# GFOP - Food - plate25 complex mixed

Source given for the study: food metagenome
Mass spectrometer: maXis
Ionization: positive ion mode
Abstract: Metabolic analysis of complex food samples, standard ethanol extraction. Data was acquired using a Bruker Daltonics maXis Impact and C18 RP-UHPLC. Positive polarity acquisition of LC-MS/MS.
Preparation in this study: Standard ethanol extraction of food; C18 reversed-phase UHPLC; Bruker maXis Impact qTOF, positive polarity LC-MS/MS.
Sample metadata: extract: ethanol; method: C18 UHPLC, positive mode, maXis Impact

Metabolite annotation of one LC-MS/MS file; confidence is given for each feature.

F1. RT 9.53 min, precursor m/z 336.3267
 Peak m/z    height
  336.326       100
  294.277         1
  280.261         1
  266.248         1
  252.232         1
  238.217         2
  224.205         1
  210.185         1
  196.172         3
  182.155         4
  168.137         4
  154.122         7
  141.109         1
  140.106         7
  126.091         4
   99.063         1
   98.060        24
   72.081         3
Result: The ion is C22H42NO+. Class: Pyrrolidines. (p = 1.00).
Peaks:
- 336.326 = C22H42NO+ (precursor)
- 252.232 = C16H30NO+ (loss of C6H12)
- 238.217 = C15H28NO+ (loss of C7H14)
- 210.185 = C13H24NO+
- 168.137 = C10H18NO+
- 154.122 = C9H16NO+
- 140.106 = C8H14NO+
- 126.091 = C7H12NO+
- 98.060 = C5H8NO+
- 72.081 = C4H10N+

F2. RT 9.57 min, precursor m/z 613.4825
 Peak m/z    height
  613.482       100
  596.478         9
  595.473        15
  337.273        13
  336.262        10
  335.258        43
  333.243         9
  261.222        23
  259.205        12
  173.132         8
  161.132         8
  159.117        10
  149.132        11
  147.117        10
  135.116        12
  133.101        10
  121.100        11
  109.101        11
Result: Likely formula C39H64O5 ([M+H]+, ion C39H65O5+). Class: Glycerolipids. (p = 0.95).
Peaks:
- 613.482 = C39H65O5+ (precursor)
- 596.478 = C39H64O4+•
- 595.473 = C39H63O4+ (loss of H2O)
- 337.273 = C21H37O3+
- 335.258 = C21H35O3+
- 333.243 = C21H33O3+
- 261.222 = C18H29O+
- 259.205 = C18H27O+
- 173.132 = C13H17+
- 161.132 = C12H17+
- 159.117 = C12H15+
- 149.132 = C11H17+
- 147.117 = C11H15+
- 135.116 = C10H15+
- 133.101 = C10H13+
- 121.100 = C9H13+
- 109.101 = C8H13+

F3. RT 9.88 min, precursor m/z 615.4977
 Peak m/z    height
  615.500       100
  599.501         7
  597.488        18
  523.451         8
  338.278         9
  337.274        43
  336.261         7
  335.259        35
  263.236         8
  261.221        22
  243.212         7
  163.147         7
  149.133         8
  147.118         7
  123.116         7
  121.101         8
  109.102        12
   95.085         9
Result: Best ion formula, uncertain: C39H67O5+.
Peaks:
- 615.500 = C39H67O5+ (precursor)
- 597.488 = C39H65O4+ (loss of H2O)
- 523.451 = C36H59O2+ (loss of C3H8O3)
- 337.274 = C21H37O3+
- 335.259 = C21H35O3+
- 263.236 = C18H31O+
- 261.221 = C18H29O+
- 163.147 = C12H19+
- 149.133 = C11H17+
- 147.118 = C11H15+
- 123.116 = C9H15+
- 121.101 = C9H13+
- 109.102 = C8H13+
- 95.085 = C7H11+

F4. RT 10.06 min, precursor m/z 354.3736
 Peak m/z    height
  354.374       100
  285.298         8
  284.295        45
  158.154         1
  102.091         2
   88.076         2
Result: The ion is C23H48NO+. Class: Fatty Acyls. (p = 1.00).
Peaks:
- 354.374 = C23H48NO+ (precursor)
- 284.295 = C18H38NO+ (loss of C5H10)

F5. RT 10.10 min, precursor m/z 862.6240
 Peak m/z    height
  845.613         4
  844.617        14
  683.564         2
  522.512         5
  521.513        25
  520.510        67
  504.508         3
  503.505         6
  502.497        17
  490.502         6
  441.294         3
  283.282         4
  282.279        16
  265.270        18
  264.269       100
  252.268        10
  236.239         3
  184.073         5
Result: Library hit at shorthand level: Hex2Cer 18:1;O2/16:0 | C46H87NO13 | [M+H]+. (dihexosylceramide).
Peaks:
- 520.510 = C34H66NO2+
- 502.497 = C34H64NO+
- 282.279 = C18H36NO+
- 264.269 = C18H34N+
- 252.268 = C17H34N+

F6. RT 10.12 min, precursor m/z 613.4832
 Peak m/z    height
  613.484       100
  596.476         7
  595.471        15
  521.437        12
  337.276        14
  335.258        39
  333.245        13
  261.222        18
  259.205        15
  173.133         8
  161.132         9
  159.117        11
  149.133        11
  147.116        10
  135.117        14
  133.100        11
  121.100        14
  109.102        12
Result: Likely formula C39H64O5 ([M+H]+, ion C39H65O5+). Class: Glycerolipids. (p = 0.94).
Peaks:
- 613.484 = C39H65O5+ (precursor)
- 595.471 = C39H63O4+ (loss of H2O)
- 521.437 = C36H57O2+ (loss of C3H8O3)
- 335.258 = C21H35O3+
- 261.222 = C18H29O+
- 259.205 = C18H27O+
- 173.133 = C13H17+
- 161.132 = C12H17+
- 159.117 = C12H15+
- 149.133 = C11H17+
- 147.116 = C11H15+
- 135.117 = C10H15+
- 133.100 = C10H13+
- 109.102 = C8H13+

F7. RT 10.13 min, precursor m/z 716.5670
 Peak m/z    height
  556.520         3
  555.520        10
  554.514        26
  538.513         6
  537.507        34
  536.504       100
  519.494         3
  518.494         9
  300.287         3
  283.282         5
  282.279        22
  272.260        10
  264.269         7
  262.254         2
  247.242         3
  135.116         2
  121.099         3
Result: Likely formula C40H77NO9 ([M+H]+, ion C40H78NO9+). Class: Sphingolipids. (p = 0.99).
Peaks:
- 554.514 = C34H68NO4+
- 536.504 = C34H66NO3+
- 518.494 = C34H64NO2+
- 282.279 = C18H36NO+
- 264.269 = C18H34N+

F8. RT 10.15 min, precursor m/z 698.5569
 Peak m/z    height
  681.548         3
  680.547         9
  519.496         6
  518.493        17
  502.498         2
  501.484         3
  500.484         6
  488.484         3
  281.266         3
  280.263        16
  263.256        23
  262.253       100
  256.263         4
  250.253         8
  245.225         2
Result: Likely formula C40H75NO8 ([M+H]+, ion C40H76NO8+). (p = 0.99).
Peaks:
- 680.547 = C40H74NO7+ (loss of H2O)
- 518.493 = C34H64NO2+
- 500.484 = C34H62NO+
- 280.263 = C18H34NO+
- 262.253 = C18H32N+
- 256.263 = C16H34NO+
- 250.253 = C17H32N+

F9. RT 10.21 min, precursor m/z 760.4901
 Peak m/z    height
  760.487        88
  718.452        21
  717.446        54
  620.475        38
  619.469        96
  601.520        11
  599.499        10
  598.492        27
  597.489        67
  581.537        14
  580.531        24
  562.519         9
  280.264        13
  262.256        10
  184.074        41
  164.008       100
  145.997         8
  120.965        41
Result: The ion is C41H72NNaO8P+. Class: Glycerophospholipids. (p = 0.98).
Peaks:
- 760.487 = C41H72NNaO8P+ (precursor)
- 717.446 = C39H67NaO8P+ (loss of C2H5N)
- 601.520 = C39H69O4+
- 599.499 = C37H68NaO4+
- 597.489 = C39H65O4+
- 580.531 = C36H70NO4+
- 562.519 = C36H68NO3+
- 280.264 = C18H34NO+
- 164.008 = C2H8NNaO4P+
- 145.997 = C2H6NNaO3P+

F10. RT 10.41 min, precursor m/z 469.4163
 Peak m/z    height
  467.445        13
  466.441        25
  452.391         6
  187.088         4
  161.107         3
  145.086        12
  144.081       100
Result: Likely formula C31H52N2O ([M+H]+, ion C31H53N2O+). Class: Indoles and derivatives. (p = 0.96).
Peaks:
- 144.081 = C10H10N+
Structure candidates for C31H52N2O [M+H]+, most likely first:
- N-[2-(1H-indol-3-yl)ethyl]henicosanamide, CCCCCCCCCCCCCCCCCCCCC(=O)NCCc1c[nH]c2ccccc12 (in silico): 8%
- none of these: 92%

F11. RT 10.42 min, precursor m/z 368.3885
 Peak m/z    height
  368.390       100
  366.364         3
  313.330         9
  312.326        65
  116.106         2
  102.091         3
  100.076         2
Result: Likely formula C24H49NO ([M+H]+, ion C24H50NO+). (p = 0.96).
Peaks:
- 368.390 = C24H50NO+ (precursor)
- 312.326 = C20H42NO+ (loss of C4H8)
- 102.091 = C5H12NO+
Structure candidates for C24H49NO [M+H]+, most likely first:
- N,N-dibutylhexadecanamide, CCCCCCCCCCCCCCCC(=O)N(CCCC)CCCC: 43%
- CCCCCCCCCCCCCCCC(=O)N(CC(C)C)CC(C)C (in silico): 9%
- none of these: 48%

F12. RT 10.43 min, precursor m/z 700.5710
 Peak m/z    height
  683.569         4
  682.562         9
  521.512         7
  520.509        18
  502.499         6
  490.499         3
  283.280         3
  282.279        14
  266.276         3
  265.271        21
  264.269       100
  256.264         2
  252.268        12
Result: Head-group and chain ions give hexosylceramide: HexCer 18:1;O2/16:0, C40H77NO8, [M+H]+.
Peaks:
- 682.562 = C40H76NO7+ (loss of H2O)
- 520.509 = C34H66NO2+
- 502.499 = C34H64NO+
- 282.279 = C18H36NO+
- 264.269 = C18H34N+
- 252.268 = C17H34N+

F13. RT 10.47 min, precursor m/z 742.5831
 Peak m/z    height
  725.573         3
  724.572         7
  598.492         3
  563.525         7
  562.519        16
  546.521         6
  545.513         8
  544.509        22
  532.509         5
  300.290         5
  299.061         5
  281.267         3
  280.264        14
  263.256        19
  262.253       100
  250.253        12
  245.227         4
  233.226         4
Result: Likely formula C42H79NO9 ([M+H]+, ion C42H80NO9+). Class: Sphingolipids. (p = 1.00).
Peaks:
- 724.572 = C42H78NO8+ (loss of H2O)
- 562.519 = C36H68NO3+
- 544.509 = C36H66NO2+
- 532.509 = C35H66NO2+
- 300.290 = C18H38NO2+
- 280.264 = C18H34NO+
- 262.253 = C18H32N+
- 250.253 = C17H32N+

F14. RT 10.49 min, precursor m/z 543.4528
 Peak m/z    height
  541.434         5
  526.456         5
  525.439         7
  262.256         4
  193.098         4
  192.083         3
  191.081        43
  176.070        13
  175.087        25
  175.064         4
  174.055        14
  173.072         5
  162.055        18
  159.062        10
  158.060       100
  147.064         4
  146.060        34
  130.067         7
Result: Likely formula C34H58N2O3 ([M+H]+, ion C34H59N2O3+). (p = 0.94).
Peaks:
- 525.439 = C34H57N2O2+ (loss of H2O)
- 191.081 = C10H11N2O2+
- 176.070 = C10H10NO2+
- 175.087 = C10H11N2O+
- 174.055 = C10H8NO2+
- 173.072 = C10H9N2O+
- 162.055 = C9H8NO2+
- 158.060 = C10H8NO+
- 146.060 = C9H8NO+
Structure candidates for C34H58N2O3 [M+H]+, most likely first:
- n-lignoceroyl-4,5-dihydroxytryptamine, CCCCCCCCCCCCCCCCCCCCCCCC(=O)NCCc1c[nH]c2ccc(O)c(O)c12: 15%
- CCCCCCCCCCCCCCCCCCCCCCCC(=O)NCCC1(O)C(=O)Nc2ccccc21 (in silico): 5%
- none of these: 80%

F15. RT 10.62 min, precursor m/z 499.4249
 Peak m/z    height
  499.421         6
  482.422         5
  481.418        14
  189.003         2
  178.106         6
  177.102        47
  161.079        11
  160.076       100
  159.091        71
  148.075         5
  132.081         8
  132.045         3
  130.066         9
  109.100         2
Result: N-behenoyl-5-hydroxytryptamide, C32H54N2O2, [M+H]+, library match (level 2). SMILES CCCCCCCCCCCCCCCCCCCCCC(=O)NCCc1c[nH]c2ccc(O)cc12 Chain isomers are possible.
Peaks:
- 499.421 = C32H55N2O2+ (precursor)
- 177.102 = C10H13N2O+
- 160.076 = C10H10NO+
- 159.091 = C10H11N2+
- 148.075 = C9H10NO+
- 132.081 = C9H10N+
- 132.045 = C8H6NO+
- 109.100 = C8H13+

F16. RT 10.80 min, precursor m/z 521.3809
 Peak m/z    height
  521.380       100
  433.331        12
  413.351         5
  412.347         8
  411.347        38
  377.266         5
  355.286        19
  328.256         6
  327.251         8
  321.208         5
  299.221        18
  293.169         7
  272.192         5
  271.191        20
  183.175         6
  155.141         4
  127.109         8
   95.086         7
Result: Likely formula C29H54O6 ([M+Na]+, ion C29H54NaO6+). Class: Glycerolipids. (p = 0.98).
Peaks:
- 521.380 = C29H54NaO6+ (precursor)
- 433.331 = C27H45O4+ (loss of C2H9NaO2)
- 411.347 = C25H47O4+
- 377.266 = C21H38NaO4+
- 299.221 = C17H31O4+
- 271.191 = C15H27O4+
- 183.175 = C12H23O+
- 95.086 = C7H11+

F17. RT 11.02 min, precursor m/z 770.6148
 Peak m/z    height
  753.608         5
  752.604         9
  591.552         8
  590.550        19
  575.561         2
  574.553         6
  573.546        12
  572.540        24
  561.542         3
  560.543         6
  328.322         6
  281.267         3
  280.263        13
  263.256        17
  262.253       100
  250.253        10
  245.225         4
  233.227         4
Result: [M+H]+ of HexCer 38:2;O3, C44H83NO9. (p = 0.99).
Peaks:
- 752.604 = C44H82NO8+ (loss of H2O)
- 590.550 = C38H72NO3+
- 574.553 = C38H72NO2+
- 573.546 = C35H73O5+
- 572.540 = C38H70NO2+
- 328.322 = C20H42NO2+
- 280.263 = C18H34NO+
- 262.253 = C18H32N+
- 250.253 = C17H32N+
- 245.225 = C18H29+

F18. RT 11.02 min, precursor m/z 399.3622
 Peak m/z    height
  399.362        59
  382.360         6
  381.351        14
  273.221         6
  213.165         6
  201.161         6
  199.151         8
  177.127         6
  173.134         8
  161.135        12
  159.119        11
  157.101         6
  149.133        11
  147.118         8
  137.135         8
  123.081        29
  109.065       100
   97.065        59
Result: Likely formula C28H46O ([M+H]+, ion C28H47O+). Class: Steroids and steroid derivatives. (p = 0.95).
Peaks:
- 399.362 = C28H47O+ (precursor)
- 381.351 = C28H45+ (loss of H2O)
- 273.221 = C19H29O+
- 177.127 = C12H17O+
- 157.101 = C12H13+
- 149.133 = C11H17+
- 123.081 = C8H11O+
- 109.065 = C7H9O+
- 97.065 = C6H9O+
Structure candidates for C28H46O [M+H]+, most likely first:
- campest-4-en-3-one, CC(C)C(C)CCC(C)C1CCC2C3CCC4=CC(=O)CCC4(C)C3CCC12C: 48%
- CCC(C)CCCC(C)C1CCC2C3CCC4=CC(=O)CCC4(C)C3CCC12C: 10%
- CCC(CCCC1CCC2C3CCC4=CC(=O)CCC4(C)C3CCC12C)C(C)C: 4%
- CC(C)CCCC(C)C1CCC2C3C(C)CC4=CC(=O)CCC4(C)C3CCC12C: 4%
- CC(C)CCCC(C)C1CCC2C3CC(C)C4=CC(=O)CCC4(C)C3CCC12C: 4%
- none of these: 30%

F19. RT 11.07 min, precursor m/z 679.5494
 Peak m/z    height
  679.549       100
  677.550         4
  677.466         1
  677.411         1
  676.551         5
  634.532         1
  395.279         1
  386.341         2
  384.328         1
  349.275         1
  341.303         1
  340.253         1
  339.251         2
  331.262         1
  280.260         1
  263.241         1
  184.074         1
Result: No annotation.

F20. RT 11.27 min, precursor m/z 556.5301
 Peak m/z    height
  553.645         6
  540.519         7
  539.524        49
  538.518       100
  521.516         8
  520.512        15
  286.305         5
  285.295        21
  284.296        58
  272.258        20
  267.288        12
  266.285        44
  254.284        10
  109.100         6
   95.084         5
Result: Best ion formula, uncertain: C34H70NO4+. This ion alone may not settle the call. (p = 0.66).
Peaks:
- 538.518 = C34H68NO3+ (loss of H2O)
- 272.258 = C16H34NO2+
- 266.285 = C18H36N+
- 254.284 = C17H36N+
- 109.100 = C8H13+

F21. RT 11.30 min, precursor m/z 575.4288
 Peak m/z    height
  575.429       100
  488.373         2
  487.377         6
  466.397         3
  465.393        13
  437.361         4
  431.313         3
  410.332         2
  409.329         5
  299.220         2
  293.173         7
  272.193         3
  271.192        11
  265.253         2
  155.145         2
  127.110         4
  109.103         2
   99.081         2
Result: Likely formula C33H60O6 ([M+Na]+, ion C33H60NaO6+). Class: Glycerolipids. (p = 0.97).
Peaks:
- 575.429 = C33H60NaO6+ (precursor)
- 465.393 = C29H53O4+
- 431.313 = C25H44NaO4+
- 299.220 = C17H31O4+
- 293.173 = C15H26NaO4+
- 265.253 = C18H33O+
- 99.081 = C6H11O+

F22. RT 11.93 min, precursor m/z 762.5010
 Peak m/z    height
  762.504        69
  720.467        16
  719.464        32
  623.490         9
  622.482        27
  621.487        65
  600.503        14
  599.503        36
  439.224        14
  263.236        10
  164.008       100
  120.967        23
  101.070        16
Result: Likely formula C41H74NO8P ([M+Na]+, ion C41H74NNaO8P+). Class: Glycerophospholipids. (p = 0.94).
Peaks:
- 762.504 = C41H74NNaO8P+ (precursor)
- 719.464 = C39H69NaO8P+ (loss of C2H5N)
- 599.503 = C39H67O4+
- 439.224 = C23H36O6P+
- 263.236 = C18H31O+
- 164.008 = C2H8NNaO4P+

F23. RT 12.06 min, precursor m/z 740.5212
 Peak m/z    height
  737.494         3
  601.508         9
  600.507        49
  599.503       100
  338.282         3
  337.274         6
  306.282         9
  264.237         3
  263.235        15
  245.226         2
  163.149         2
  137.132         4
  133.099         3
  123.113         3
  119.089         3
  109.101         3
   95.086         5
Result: phosphatidylethanolamine; PE 36:4; C41H74NO8P; [M+H]+.
Peaks:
- 599.503 = C39H67O4+
- 337.274 = C21H37O3+
- 95.086 = C7H11+

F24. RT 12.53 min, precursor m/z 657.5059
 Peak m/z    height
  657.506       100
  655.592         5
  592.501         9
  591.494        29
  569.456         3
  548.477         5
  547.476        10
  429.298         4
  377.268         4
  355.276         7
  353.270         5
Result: Likely formula C39H70O6 ([M+Na]+, ion C39H70NaO6+). Class: Glycerolipids. (p = 0.91).
Peaks:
- 657.506 = C39H70NaO6+ (precursor)
- 591.494 = C35H68NaO5+ (loss of C4H2O)
- 569.456 = C37H61O4+ (loss of C2H9NaO2)
- 429.298 = C25H42NaO4+
- 377.268 = C23H37O4+

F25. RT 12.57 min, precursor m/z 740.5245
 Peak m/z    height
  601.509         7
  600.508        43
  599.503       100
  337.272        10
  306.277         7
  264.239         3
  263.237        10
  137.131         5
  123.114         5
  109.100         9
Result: phosphatidylethanolamine; PE 36:4; C41H74NO8P; [M+H]+.
Peaks:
- 599.503 = C39H67O4+
- 337.272 = C21H37O3+
- 263.237 = C18H31O+

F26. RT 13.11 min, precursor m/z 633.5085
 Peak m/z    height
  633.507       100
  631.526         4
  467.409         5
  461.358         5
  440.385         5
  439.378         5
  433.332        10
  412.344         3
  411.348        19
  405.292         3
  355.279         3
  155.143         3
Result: Best ion formula, uncertain: C37H70NaO6+.
Peaks:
- 633.507 = C37H70NaO6+ (precursor)
- 467.409 = C29H55O4+
- 461.358 = C27H50NaO4+
- 439.378 = C27H51O4+
- 411.348 = C25H47O4+
- 155.143 = C10H19O+

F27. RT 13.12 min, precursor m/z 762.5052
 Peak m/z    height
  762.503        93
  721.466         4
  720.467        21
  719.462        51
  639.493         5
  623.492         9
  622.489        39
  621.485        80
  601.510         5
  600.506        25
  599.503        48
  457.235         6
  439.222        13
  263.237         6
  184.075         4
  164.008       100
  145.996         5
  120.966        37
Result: Likely formula C41H74NO8P ([M+Na]+, ion C41H74NNaO8P+). Class: Glycerophospholipids. (p = 0.95).
Peaks:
- 762.503 = C41H74NNaO8P+ (precursor)
- 719.462 = C39H69NaO8P+ (loss of C2H5N)
- 599.503 = C39H67O4+
- 457.235 = C23H38O7P+
- 439.222 = C21H37NaO6P+
- 263.237 = C18H31O+
- 164.008 = C2H8NNaO4P+

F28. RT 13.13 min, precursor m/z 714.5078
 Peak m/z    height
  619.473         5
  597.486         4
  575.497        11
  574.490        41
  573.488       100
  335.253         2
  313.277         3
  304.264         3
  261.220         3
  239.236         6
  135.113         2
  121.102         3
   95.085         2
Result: Level 3: PE 34:3 | C39H72NO8P | [M+H]+.
Peaks:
- 573.488 = C37H65O4+
- 239.236 = C16H31O+
